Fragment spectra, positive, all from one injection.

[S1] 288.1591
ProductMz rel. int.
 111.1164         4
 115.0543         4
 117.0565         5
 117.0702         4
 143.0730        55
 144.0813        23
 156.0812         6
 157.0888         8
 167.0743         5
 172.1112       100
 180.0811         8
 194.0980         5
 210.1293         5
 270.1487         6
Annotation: [M+H]+ of Etodolac (C17H21NO3); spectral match. C1COC(CC)(CC(=O)O)c2[nH]c3c(CC)cccc3c21. Compound class: Organoheterocyclic compounds / Indoles and derivatives. RT 3.7 min.
Annotated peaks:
  270.1487: C17H20NO2+ (H2O lost)
  172.1112: C12H14N+
  156.0812: C11H10N+
  144.0813: C10H10N+
  143.0730: C10H9N+•
  117.0702: C9H9+

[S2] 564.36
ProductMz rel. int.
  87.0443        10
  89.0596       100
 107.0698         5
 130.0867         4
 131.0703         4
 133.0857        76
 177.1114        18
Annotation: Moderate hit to dodecaethylene glycol, OCCOCCOCCOCCOCCOCCOCCOCCOCCOCCOCCOCCO; C24H50O13 as [M+NH4]+. The formula is firmer than the structure. (Organic oxygen compounds / Organooxygen compounds). RT 4.0 min.
Annotated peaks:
  177.1114: C8H17O4+
  133.0857: C6H13O3+
  131.0703: C6H11O3+
  89.0596: C4H9O2+
  87.0443: C4H7O2+

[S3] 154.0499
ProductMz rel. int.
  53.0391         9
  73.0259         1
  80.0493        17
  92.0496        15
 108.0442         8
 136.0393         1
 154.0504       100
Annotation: C7H7NO3, seen as [M+H]+. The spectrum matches 5-Aminosalicylic acid, Nc1ccc(O)c(C(=O)O)c1 (MSI level 2). No standard was run, so an isomer is possible. Belongs to Benzenoids / Benzene and substituted derivatives. RT 4.3 min.
Annotated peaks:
  154.0504: C7H8NO3+ (precursor)
  136.0393: C7H6NO2+ (H2O lost)
  108.0442: C6H6NO+ (CH2O2 lost)
  92.0496: C6H6N+ (CH2O3 lost)
  80.0493: C5H6N+ (C2H2O3 lost)
  53.0391: C4H5+

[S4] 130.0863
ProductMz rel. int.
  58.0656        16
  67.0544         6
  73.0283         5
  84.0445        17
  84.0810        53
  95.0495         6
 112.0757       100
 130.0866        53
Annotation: Tentative: N,N-Dimethylacetoacetamide (C6H11NO2, [M+H]+), CC(=O)CC(=O)N(C)C, or a close isomer. Class: Lipids and lipid-like molecules > Fatty Acyls. RT 5.7 min.
Annotated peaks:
  130.0866: C6H12NO2+ (precursor)
  112.0757: C6H10NO+ (H2O lost)
  84.0810: C5H10N+ (CH2O2 lost)

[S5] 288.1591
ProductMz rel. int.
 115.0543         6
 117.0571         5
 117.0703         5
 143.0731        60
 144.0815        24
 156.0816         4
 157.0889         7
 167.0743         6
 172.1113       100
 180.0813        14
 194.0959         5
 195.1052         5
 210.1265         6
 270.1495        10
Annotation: [M+H]+ of Etodolac (C17H21NO3); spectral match. CCc1cccc2c3c([nH]c12)C(CC)(CC(=O)O)OCC3. (Indoles and derivatives). RT 6.9 min.
Annotated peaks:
  270.1495: C17H20NO2+ (H2O lost)
  194.0959: C14H12N+ (C3H10O3 lost)
  172.1113: C12H14N+
  156.0816: C11H10N+
  144.0815: C10H10N+
  143.0731: C10H9N+•
  117.0703: C9H9+

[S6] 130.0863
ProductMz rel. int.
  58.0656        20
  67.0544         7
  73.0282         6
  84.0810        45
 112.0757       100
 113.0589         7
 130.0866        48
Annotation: Unassigned. RT 7.0 min.

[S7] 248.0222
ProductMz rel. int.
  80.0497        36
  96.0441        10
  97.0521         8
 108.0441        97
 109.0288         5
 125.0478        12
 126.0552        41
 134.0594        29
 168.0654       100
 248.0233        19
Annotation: C8H9NO6S, [M+H]+, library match (level 2). SMILES N(C(C)=O)c1ccc(OS(=O)(=O)O)cc1O. RT 7.9 min.
Annotated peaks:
  248.0233: C8H10NO6S+ (precursor)
  168.0654: C8H10NO3+ (*Oc1ccc(NC(C)=O)c(O)c1)
  134.0594: C8H8NO+
  126.0552: C6H8NO2+
  125.0478: C6H7NO2+•
  108.0441: C6H6NO+
  96.0441: C5H6NO+
  80.0497: C5H6N+

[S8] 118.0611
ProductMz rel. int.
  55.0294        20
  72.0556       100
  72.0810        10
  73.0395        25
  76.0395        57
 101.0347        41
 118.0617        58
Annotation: Putatively Glycocyamine (C3H7N3O2, [M+H]+): N=C(N)NCC(=O)O. (Carboxylic acids and derivatives). RT 13.2 min.
Annotated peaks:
  118.0617: C3H8N3O2+ (precursor)
  101.0347: C3H5N2O2+ (NH3 lost)
  76.0395: C2H6NO2+ (CH2N2 lost)
  73.0395: C2H5N2O+ (CH3NO lost)
  55.0294: C2H3N2+ (CH5NO2 lost)

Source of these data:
Species: Homo sapiens
Instrument: Q Exactive
Study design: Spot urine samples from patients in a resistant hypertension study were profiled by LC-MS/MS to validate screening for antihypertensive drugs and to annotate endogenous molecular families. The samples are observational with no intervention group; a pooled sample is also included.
Clinical group: resistant hypertension patients
Smoking: NonSmoker
Extract: chloroform/methanol/water (1:3:1)
Material: urine
Method: pHILIC, Q Exactive, positive mode MS/MS
Title: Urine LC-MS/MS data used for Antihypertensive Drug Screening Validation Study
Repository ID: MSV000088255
